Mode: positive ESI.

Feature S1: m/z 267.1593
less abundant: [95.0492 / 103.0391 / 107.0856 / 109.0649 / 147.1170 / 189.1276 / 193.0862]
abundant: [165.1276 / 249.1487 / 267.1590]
Ion formula C15H23O4+; adduct and structure open. RT = 8.4 min.
Annotated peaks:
- 267.1590 C15H23O4+ (precursor)
- 249.1487 C15H21O3+ (loss of H2O)
- 193.0862 C11H13O3+ (loss of C4H10O)
- 189.1276 C13H17O+ (loss of C2H6O3)
- 165.1276 C11H17O+
- 147.1170 C11H15+
- 109.0649 C7H9O+
- 107.0856 C8H11+
- 103.0391 C4H7O3+
- 95.0492 C6H7O+

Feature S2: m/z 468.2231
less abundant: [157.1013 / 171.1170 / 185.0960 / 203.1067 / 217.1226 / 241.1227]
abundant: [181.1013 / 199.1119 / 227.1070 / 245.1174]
Likely formula C23H30O9 ([M+NH4]+, ion C23H34NO9+). Likely class: Prenol lipids. RT = 8.5 min.
Annotated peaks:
- 245.1174 C15H17O3+
- 241.1227 C16H17O2+
- 227.1070 C15H15O2+
- 217.1226 C14H17O2+
- 203.1067 C13H15O2+
- 199.1119 C14H15O+
- 185.0960 C13H13O+
- 181.1013 C14H13+
- 171.1170 C13H15+
- 157.1013 C12H13+

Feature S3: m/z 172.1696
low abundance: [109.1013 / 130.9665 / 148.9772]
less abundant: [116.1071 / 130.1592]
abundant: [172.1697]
Likely formula C10H21NO ([M+H]+, ion C10H22NO+). Likely class: Carboxylic acids and derivatives. RT = 8.5 min.
Annotated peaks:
- 172.1697 C10H22NO+ (precursor)
- 130.1592 C8H20N+ (loss of C2H2O)
- 116.1071 C6H14NO+ (loss of C4H8)
- 109.1013 C8H13+ (loss of C2H9NO)
Candidates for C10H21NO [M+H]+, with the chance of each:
- N,N-Dibutylacetamide, CCCCN(CCCC)C(C)=O (17%)
- none of these (83%)

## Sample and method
Source given for the study: environmental samples
Acquired on: Q Exactive
Preparation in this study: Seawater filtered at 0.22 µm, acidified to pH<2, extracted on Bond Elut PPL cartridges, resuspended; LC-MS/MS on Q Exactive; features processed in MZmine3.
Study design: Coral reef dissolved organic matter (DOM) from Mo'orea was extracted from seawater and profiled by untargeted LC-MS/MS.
Material: seawater DOM (PPL extract)
Setting: coral reef, Mo'orea
Method: Q Exactive LC-MS/MS, PPL extract
Dataset: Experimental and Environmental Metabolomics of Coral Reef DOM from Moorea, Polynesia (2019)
